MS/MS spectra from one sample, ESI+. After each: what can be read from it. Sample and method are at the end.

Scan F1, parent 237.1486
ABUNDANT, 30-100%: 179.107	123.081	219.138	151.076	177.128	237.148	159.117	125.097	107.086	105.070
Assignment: No confident match or formula. tR 11.9 min.

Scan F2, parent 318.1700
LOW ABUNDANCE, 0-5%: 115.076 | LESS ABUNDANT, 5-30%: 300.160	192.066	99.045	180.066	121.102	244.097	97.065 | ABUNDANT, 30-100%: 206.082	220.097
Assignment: Fragment formulas: 300.160 C18H22NO3+, 220.097 C12H14NO3+, 206.082 C11H12NO3+. Composition C18H24NO4+; not identified further. Confidence 0.99. tR 11.9 min.

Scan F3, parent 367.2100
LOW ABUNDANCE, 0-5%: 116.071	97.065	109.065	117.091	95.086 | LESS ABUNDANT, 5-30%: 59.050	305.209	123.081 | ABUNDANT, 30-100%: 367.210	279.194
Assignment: Main product ions: 305.209 C17H30NaO3+, 279.194 C15H28NaO3+, 123.081 C8H11O+, 59.050 C3H7O+. C18H32NaO6+; most likely C18H32O6 as [M+Na]+. No structure assigned. Confidence 0.93. tR 12.0 min.

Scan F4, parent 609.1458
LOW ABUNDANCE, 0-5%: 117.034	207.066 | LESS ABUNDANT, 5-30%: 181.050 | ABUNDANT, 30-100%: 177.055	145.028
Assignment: Fragments: 181.050 C9H9O4+, 177.055 C10H9O3+, 145.028 C9H5O2+. Tentative composition C27H29O16+. Confidence 0.73. tR 12.0 min.

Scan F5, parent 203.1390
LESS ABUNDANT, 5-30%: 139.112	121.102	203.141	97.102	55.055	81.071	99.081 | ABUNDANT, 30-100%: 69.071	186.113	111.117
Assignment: Main product ions: 186.113 C9H16NO3+, 111.117 C8H15+, 69.071 C5H9+. Composition C9H19N2O3+; not identified further. Confidence 0.93. tR 12.0 min.

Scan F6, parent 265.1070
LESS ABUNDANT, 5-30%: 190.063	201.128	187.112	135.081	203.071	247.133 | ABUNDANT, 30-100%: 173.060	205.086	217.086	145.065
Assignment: Fragments: 217.086 C13H13O3+, 205.086 C12H13O3+, 187.112 C13H15O+, 173.060 C11H9O2+, 145.065 C10H9O+, 135.081 C9H11O+. Composition C14H17O5+; not identified further. Confidence 0.99. tR 12.0 min.

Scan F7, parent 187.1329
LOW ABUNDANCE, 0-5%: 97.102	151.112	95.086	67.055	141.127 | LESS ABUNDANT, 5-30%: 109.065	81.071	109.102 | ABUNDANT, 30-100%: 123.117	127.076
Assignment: Fragments: 123.117 C9H15+, 109.065 C7H9O+. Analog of Geranic acid (CC(C)=CCCC(C)=CC(=O)O); mass difference +18.0106, +H2O. That gives C10H19O3+. Treat the relationship as a lead only. tR 12.0 min.

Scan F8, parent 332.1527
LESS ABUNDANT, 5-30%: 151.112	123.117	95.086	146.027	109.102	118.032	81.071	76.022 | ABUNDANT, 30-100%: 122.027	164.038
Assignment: Assigned ions: 164.038 C5H10NO3S+, 151.112 C10H15O+, 123.117 C9H15+, 122.027 C3H8NO2S+. C15H26NO5S+; most likely C15H25NO5S as [M+H]+. No structure assigned. Class: Carboxylic acids and derivatives. Confidence 0.86. tR 12.1 min.

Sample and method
Organism or sample type: Mus musculus
Mass spectrometer: Q-Exactive
Study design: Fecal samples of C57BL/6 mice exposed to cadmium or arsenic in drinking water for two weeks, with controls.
Sample: strain: C57BL/6; material: feces; method: nanoLC Q-Exactive positive DDA; medium: drinking water; time: 2 weeks exposure
Title: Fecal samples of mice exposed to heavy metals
